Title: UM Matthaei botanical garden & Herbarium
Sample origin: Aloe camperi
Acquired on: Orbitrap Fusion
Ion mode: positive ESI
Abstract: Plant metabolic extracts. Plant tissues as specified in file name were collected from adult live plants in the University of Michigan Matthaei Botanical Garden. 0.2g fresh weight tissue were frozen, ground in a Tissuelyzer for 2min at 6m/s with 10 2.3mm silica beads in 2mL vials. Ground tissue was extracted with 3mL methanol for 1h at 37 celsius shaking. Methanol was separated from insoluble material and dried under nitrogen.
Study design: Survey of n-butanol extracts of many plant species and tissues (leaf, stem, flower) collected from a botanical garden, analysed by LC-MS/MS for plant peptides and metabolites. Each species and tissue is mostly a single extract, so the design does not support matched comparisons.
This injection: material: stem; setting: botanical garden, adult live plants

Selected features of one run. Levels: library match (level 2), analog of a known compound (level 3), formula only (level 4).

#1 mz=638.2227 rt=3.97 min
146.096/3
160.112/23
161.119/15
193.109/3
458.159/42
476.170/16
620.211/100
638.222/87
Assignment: Likely formula C33H35NO12 ([M+H]+, ion C33H36NO12+).
Peaks:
  160.112 C11H14N+
  161.119 C11H15N+•
  458.159 C27H24NO6+
  476.170 C27H26NO7+
  620.211 C33H34NO11+ loss of H2O
  638.222 precursor

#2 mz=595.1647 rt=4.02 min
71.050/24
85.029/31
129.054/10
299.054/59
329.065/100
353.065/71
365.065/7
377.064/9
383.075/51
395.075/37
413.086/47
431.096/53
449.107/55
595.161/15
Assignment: The ion is C27H31O15+.
Peaks:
  71.050 C4H7O+
  85.029 C4H5O2+
  129.054 C6H9O3+
  299.054 C16H11O6+
  329.065 C17H13O7+
  353.065 C19H13O7+
  383.075 C20H15O8+
  413.086 C21H17O9+
  431.096 C21H19O10+
  449.107 C21H21O11+
  595.161 precursor

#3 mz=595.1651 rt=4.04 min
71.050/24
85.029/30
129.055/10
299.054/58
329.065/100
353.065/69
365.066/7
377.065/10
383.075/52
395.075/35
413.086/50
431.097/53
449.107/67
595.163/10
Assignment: The ion is C27H31O15+.
Peaks:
  71.050 C4H7O+
  85.029 C4H5O2+
  129.055 C6H9O3+
  299.054 C16H11O6+
  329.065 C17H13O7+
  353.065 C19H13O7+
  383.075 C20H15O8+
  413.086 C21H17O9+
  431.097 C21H19O10+
  449.107 C21H21O11+
  595.163 precursor

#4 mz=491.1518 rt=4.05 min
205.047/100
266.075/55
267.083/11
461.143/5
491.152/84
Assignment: Likely formula C22H28O11 ([M+Na]+, ion C22H28NaO11+).
Peaks:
  205.047 C9H10NaO4+
  266.075 C11H15NaO6+•
  267.083 C11H16NaO6+
  461.143 C21H26NaO10+ loss of CH2O
  491.152 precursor
Ranked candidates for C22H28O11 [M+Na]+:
  COc1cc(C(=O)C(CO)Oc2c(OC)cc(C(O)C(O)CO)cc2OC)cc(OC)c1O (in silico): 0.19
  other: 0.81

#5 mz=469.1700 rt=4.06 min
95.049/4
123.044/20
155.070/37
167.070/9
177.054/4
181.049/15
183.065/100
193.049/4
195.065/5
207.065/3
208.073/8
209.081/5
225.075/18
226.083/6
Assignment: The ion is C22H29O11+.
Peaks:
  123.044 C7H7O2+
  155.070 C8H11O3+
  167.070 C9H11O3+
  181.049 C9H9O4+
  183.065 C9H11O4+
  195.065 C10H11O4+
  209.081 C11H13O4+
  225.075 C11H13O5+

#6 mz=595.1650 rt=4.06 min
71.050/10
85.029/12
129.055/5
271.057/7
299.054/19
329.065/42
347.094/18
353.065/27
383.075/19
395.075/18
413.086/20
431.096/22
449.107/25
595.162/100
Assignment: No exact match. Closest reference: isovitexin 2''-O-rhamnoside, CC1OC(OC2C(c3c(O)cc4oc(-c5ccc(O)cc5)cc(=O)c4c3O)OC(CO)C(O)C2O)C(O)C(O)C1O ([M+H]+ 579.1708), shifted by +15.9949 (+O). Likely C27H30O15, observed as [M+H]+. Suggests an extra oxygen (hydroxylated or oxidized form). The formula is firmer than the structure.
Peaks:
  71.050 C4H7O+
  85.029 C4H5O2+
  129.055 C6H9O3+
  299.054 C16H11O6+
  329.065 C17H13O7+
  353.065 C19H13O7+
  383.075 C20H15O8+
  413.086 C21H17O9+
  431.096 C21H19O10+
  449.107 C21H21O11+
  595.162 precursor

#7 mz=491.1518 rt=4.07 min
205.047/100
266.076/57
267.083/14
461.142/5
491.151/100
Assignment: Likely formula C22H28O11 ([M+Na]+, ion C22H28NaO11+).
Peaks:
  205.047 C9H10NaO4+
  266.076 C11H15NaO6+•
  267.083 C11H16NaO6+
  461.142 C21H26NaO10+ loss of CH2O
  491.151 precursor
Ranked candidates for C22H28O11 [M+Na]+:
  COc1cc(C(=O)C(CO)Oc2c(OC)cc(C(O)C(O)CO)cc2OC)cc(OC)c1O (in silico): 0.19
  other: 0.81

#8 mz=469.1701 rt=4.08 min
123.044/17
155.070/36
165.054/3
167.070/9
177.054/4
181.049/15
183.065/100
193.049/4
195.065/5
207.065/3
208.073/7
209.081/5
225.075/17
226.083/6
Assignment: The ion is C22H29O11+.
Peaks:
  123.044 C7H7O2+
  155.070 C8H11O3+
  167.070 C9H11O3+
  181.049 C9H9O4+
  183.065 C9H11O4+
  193.049 C10H9O4+
  195.065 C10H11O4+
  209.081 C11H13O4+
  225.075 C11H13O5+

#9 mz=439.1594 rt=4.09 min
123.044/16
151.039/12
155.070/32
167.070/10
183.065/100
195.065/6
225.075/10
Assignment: Likely formula C21H26O10 ([M+H]+, ion C21H27O10+).
Peaks:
  123.044 C7H7O2+
  151.039 C8H7O3+
  155.070 C8H11O3+
  167.070 C9H11O3+
  183.065 C9H11O4+
  195.065 C10H11O4+
  225.075 C11H13O5+
Ranked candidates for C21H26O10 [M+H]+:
  COc1cc(C(O)C(CO)Oc2c(OC)cc(C(=O)CO)cc2OC)cc(OC)c1O (in silico): 0.19
  other: 0.81

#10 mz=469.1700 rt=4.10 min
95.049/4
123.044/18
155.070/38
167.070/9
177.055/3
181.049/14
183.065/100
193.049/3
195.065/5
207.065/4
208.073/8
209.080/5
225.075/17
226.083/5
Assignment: The ion is C22H29O11+.
Peaks:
  123.044 C7H7O2+
  155.070 C8H11O3+
  167.070 C9H11O3+
  181.049 C9H9O4+
  183.065 C9H11O4+
  195.065 C10H11O4+
  209.080 C11H13O4+
  225.075 C11H13O5+

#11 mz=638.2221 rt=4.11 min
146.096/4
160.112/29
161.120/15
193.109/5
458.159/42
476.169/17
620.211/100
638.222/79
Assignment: Likely formula C33H35NO12 ([M+H]+, ion C33H36NO12+). Class: Flavonoids.
Peaks:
  146.096 C10H12N+
  160.112 C11H14N+
  161.120 C11H15N+•
  458.159 C27H24NO6+
  476.169 C27H26NO7+
  620.211 C33H34NO11+ loss of H2O
  638.222 precursor

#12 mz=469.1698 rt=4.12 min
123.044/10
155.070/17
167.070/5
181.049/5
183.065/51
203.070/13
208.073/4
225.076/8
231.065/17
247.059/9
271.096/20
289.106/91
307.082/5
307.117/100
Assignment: Likely formula C22H28O11 ([M+H]+, ion C22H29O11+).
Peaks:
  123.044 C7H7O2+
  155.070 C8H11O3+
  167.070 C9H11O3+
  181.049 C9H9O4+
  183.065 C9H11O4+
  203.070 C12H11O3+
  225.076 C11H13O5+
  231.065 C13H11O4+
  247.059 C13H11O5+
  271.096 C16H15O4+
  289.106 C16H17O5+
  307.082 C15H15O7+
  307.117 C16H19O6+
Ranked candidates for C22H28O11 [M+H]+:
  Prim-O-glucosylcimifugin, COc1c2c(cc3oc(COC4OC(CO)C(O)C(O)C4O)cc(=O)c13)OC(C(C)(C)O)C2: 0.14
  COc1c2c(cc3oc(CO)cc(=O)c13)OC(C(C)(C)OC1OC(CO)C(O)C(O)C1O)C2: 0.09
  other: 0.77

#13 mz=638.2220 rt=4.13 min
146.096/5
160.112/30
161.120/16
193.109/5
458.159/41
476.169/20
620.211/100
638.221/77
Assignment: Likely formula C33H35NO12 ([M+H]+, ion C33H36NO12+). Class: Flavonoids.
Peaks:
  146.096 C10H12N+
  160.112 C11H14N+
  161.120 C11H15N+•
  458.159 C27H24NO6+
  476.169 C27H26NO7+
  620.211 C33H34NO11+ loss of H2O
  638.221 precursor

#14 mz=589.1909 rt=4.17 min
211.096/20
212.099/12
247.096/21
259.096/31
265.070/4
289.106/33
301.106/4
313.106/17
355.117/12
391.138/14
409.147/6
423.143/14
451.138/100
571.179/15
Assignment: Likely formula C29H32O13 ([M+H]+, ion C29H33O13+).
Peaks:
  211.096 C11H15O4+
  247.096 C14H15O4+
  259.096 C15H15O4+
  265.070 C13H13O6+
  289.106 C16H17O5+
  313.106 C18H17O5+
  355.117 C20H19O6+
  391.138 C20H23O8+
  423.143 C24H23O7+
  451.138 C25H23O8+
  571.179 C29H31O12+ loss of H2O

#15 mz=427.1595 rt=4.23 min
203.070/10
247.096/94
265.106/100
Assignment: Likely formula C20H26O10 ([M+H]+, ion C20H27O10+).
Peaks:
  203.070 C12H11O3+
  247.096 C14H15O4+
  265.106 C14H17O5+

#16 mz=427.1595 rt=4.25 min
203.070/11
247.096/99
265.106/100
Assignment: Likely formula C20H26O10 ([M+H]+, ion C20H27O10+).
Peaks:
  203.070 C12H11O3+
  247.096 C14H15O4+
  265.106 C14H17O5+

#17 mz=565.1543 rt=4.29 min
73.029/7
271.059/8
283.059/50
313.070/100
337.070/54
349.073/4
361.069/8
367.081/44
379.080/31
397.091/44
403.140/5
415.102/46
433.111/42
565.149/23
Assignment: Likely formula C26H28O14 ([M+H]+, ion C26H29O14+).
Peaks:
  73.029 C3H5O2+
  283.059 C16H11O5+
  313.070 C17H13O6+
  337.070 C19H13O6+
  367.081 C20H15O7+
  397.091 C21H17O8+
  403.140 C21H23O8+
  415.102 C21H19O9+
  433.111 C21H21O10+
  565.149 precursor
Ranked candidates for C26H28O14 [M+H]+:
  O=c1cc(-c2ccc(O)cc2)oc2c(C3OC(CO)C(O)C(O)C3OC3OCC(O)C(O)C3O)c(O)cc(O)c12: 0.34
  Isovitexin 2''-O-arabinoside, O=c1cc(-c2ccc(O)cc2)oc2cc(O)c(C3OC(CO)C(O)C(O)C3OC3OCC(O)C(O)C3O)c(O)c12: 0.13
  other: 0.53

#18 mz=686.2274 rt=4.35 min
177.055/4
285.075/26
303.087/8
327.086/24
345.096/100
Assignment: Likely formula C30H36O17 ([M+NH4]+, ion C30H40NO17+).
Peaks:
  285.075 C16H13O5+
  303.087 C16H15O6+
  327.086 C18H15O6+
  345.096 C18H17O7+

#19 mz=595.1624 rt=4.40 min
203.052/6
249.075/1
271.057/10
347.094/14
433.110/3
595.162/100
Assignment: Likely formula C25H32O15 ([M+Na]+, ion C25H32NaO15+).
Peaks:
  203.052 C6H12NaO6+
  249.075 C13H13O5+
  271.057 C13H12NaO5+
  347.094 C12H20NaO10+
  433.110 C19H22NaO10+
  595.162 precursor

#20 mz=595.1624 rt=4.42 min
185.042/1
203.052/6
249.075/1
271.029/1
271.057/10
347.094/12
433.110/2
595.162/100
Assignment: Likely formula C25H32O15 ([M+Na]+, ion C25H32NaO15+).
Peaks:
  185.042 C6H10NaO5+
  203.052 C6H12NaO6+
  249.075 C13H13O5+
  271.029 C7H11O11+
  271.057 C13H12NaO5+
  347.094 C12H20NaO10+
  433.110 C19H22NaO10+
  595.162 precursor

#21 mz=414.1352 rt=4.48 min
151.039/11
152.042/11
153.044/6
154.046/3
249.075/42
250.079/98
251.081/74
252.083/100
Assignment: Unassigned.

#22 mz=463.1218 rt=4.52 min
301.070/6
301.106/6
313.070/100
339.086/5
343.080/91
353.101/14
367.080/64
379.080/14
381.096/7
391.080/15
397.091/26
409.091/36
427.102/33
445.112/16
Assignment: The ion is C22H23O11+. Class: Flavonoids.
Peaks:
  301.070 C16H13O6+
  301.106 C17H17O5+
  313.070 C17H13O6+
  339.086 C19H15O6+
  343.080 C18H15O7+
  353.101 C20H17O6+
  367.080 C20H15O7+ loss of C2H8O4
  379.080 C21H15O7+ loss of CH8O4
  381.096 C21H17O7+ loss of CH6O4
  391.080 C22H15O7+ loss of H8O4
  397.091 C21H17O8+ loss of CH6O3
  409.091 C22H17O8+ loss of 3 H2O
  427.102 C22H19O9+ loss of 2 H2O
  445.112 C22H21O10+ loss of H2O

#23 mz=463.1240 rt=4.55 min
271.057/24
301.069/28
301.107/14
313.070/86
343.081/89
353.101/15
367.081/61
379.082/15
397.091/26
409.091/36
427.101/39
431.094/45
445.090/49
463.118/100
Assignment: Level 3: C22H22O11 | [M+H]+ | Swertiajaponin or isomer | COc1cc2oc(-c3ccc(O)c(O)c3)cc(=O)c2c(O)c1C1OC(CO)C(O)C(O)C1O Could also be Isoscoparin (COc1cc(-c2cc(=O)c3c(O)c(C4OC(CO)C(O)C(O)C4O)c(O)cc3o2)ccc1O).
Peaks:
  313.070 C17H13O6+
  343.081 C18H15O7+
  353.101 C20H17O6+
  367.081 C20H15O7+ loss of C2H8O4
  379.082 C21H15O7+ loss of CH8O4
  397.091 C21H17O8+ loss of CH6O3
  409.091 C22H17O8+ loss of 3 H2O
  427.101 C22H19O9+ loss of 2 H2O

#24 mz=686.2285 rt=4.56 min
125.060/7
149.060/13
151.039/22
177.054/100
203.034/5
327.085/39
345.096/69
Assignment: Likely formula C30H36O17 ([M+NH4]+, ion C30H40NO17+).
Peaks:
  125.060 C7H9O2+
  149.060 C9H9O2+
  151.039 C8H7O3+
  177.054 C10H9O3+
  203.034 C11H7O4+
  327.085 C18H15O6+
  345.096 C18H17O7+

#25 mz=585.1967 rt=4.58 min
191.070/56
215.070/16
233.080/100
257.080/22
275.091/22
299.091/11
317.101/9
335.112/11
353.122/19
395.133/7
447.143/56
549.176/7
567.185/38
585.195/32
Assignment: Likely formula C30H32O12 ([M+H]+, ion C30H33O12+).
Peaks:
  191.070 C11H11O3+
  215.070 C13H11O3+
  233.080 C13H13O4+
  257.080 C15H13O4+
  275.091 C15H15O5+
  299.091 C17H15O5+
  317.101 C17H17O6+
  335.112 C17H19O7+
  353.122 C17H21O8+
  395.133 C19H23O9+
  447.143 C26H23O7+
  549.176 C30H29O10+ loss of 2 H2O
  567.185 C30H31O11+ loss of H2O
  585.195 precursor

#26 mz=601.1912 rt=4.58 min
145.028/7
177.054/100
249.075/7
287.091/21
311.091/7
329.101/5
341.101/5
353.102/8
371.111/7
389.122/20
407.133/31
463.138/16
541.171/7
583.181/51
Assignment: Likely formula C30H32O13 ([M+H]+, ion C30H33O13+).
Peaks:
  145.028 C9H5O2+
  177.054 C10H9O3+
  249.075 C13H13O5+
  287.091 C16H15O5+
  311.091 C18H15O5+
  329.101 C18H17O6+
  341.101 C19H17O6+
  353.102 C20H17O6+
  371.111 C20H19O7+
  389.122 C20H21O8+
  407.133 C20H23O9+
  463.138 C26H23O8+
  541.171 C28H29O11+ loss of C2H4O2
  583.181 C30H31O12+ loss of H2O

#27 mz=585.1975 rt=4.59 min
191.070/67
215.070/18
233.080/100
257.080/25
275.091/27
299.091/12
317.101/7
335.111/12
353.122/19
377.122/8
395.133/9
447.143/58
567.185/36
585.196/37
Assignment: Likely formula C30H32O12 ([M+H]+, ion C30H33O12+).
Peaks:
  191.070 C11H11O3+
  215.070 C13H11O3+
  233.080 C13H13O4+
  257.080 C15H13O4+
  275.091 C15H15O5+
  299.091 C17H15O5+
  317.101 C17H17O6+
  335.111 C17H19O7+
  353.122 C17H21O8+
  377.122 C19H21O8+
  395.133 C19H23O9+
  447.143 C26H23O7+
  567.185 C30H31O11+ loss of H2O
  585.196 precursor

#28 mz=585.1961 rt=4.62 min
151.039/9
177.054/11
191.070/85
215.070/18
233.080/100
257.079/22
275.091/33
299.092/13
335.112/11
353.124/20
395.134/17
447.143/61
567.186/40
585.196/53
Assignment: The ion is C30H33O12+.
Peaks:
  151.039 C8H7O3+
  177.054 C10H9O3+
  191.070 C11H11O3+
  215.070 C13H11O3+
  233.080 C13H13O4+
  275.091 C15H15O5+
  299.092 C17H15O5+
  335.112 C17H19O7+
  353.124 C17H21O8+
  395.134 C19H23O9+
  447.143 C26H23O7+
  567.186 C30H31O11+ loss of H2O
  585.196 precursor

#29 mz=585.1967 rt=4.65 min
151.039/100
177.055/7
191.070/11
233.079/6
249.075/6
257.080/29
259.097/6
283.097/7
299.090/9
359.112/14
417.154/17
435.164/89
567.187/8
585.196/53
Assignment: Ion formula probably C30H33O12+.
Peaks:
  151.039 C8H7O3+
  177.055 C10H9O3+
  191.070 C11H11O3+
  249.075 C13H13O5+
  257.080 C15H13O4+
  259.097 C15H15O4+
  283.097 C17H15O4+
  359.112 C19H19O7+
  417.154 C22H25O8+
  435.164 C22H27O9+
  567.187 C30H31O11+ loss of H2O
  585.196 precursor

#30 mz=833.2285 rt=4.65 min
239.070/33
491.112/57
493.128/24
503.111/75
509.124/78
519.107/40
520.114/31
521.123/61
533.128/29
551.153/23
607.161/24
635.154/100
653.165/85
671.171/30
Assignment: Likely formula C42H40O18 ([M+H]+, ion C42H41O18+).
Peaks:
  239.070 C15H11O3+
  491.112 C30H19O7+
  493.128 C30H21O7+
  503.111 C31H19O7+
  509.124 C30H21O8+
  519.107 C31H19O8+
  520.114 C31H20O8+•
  521.123 C31H21O8+
  533.128 C25H25O13+
  551.153 C29H27O11+
  607.161 C35H27O10+
  635.154 C36H27O11+
  653.165 C36H29O12+

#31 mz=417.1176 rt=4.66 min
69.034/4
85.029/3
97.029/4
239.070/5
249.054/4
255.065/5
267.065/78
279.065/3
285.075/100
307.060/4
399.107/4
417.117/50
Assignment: Likely formula C21H20O9 ([M+H]+, ion C21H21O9+).
Peaks:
  239.070 C15H11O3+
  255.065 C15H11O4+
  267.065 C16H11O4+
  285.075 C16H13O5+
  307.060 C18H11O5+
  417.117 precursor

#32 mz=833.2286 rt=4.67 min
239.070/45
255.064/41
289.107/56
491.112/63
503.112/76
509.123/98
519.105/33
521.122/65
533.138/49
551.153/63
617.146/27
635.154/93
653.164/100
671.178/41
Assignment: Likely formula C42H40O18 ([M+H]+, ion C42H41O18+). Class: Anthracenes.
Peaks:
  239.070 C15H11O3+
  255.064 C15H11O4+
  289.107 C16H17O5+
  491.112 C30H19O7+
  503.112 C31H19O7+
  509.123 C30H21O8+
  521.122 C31H21O8+
  551.153 C29H27O11+
  635.154 C36H27O11+
  653.164 C36H29O12+
  671.178 C36H31O13+

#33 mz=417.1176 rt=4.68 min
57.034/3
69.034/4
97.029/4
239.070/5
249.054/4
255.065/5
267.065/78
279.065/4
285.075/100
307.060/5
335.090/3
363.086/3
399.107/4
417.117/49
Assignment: Likely formula C21H20O9 ([M+H]+, ion C21H21O9+).
Peaks:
  69.034 C4H5O+
  239.070 C15H11O3+
  249.054 C16H9O3+
  255.065 C15H11O4+
  267.065 C16H11O4+
  285.075 C16H13O5+
  307.060 C18H11O5+
  417.117 precursor
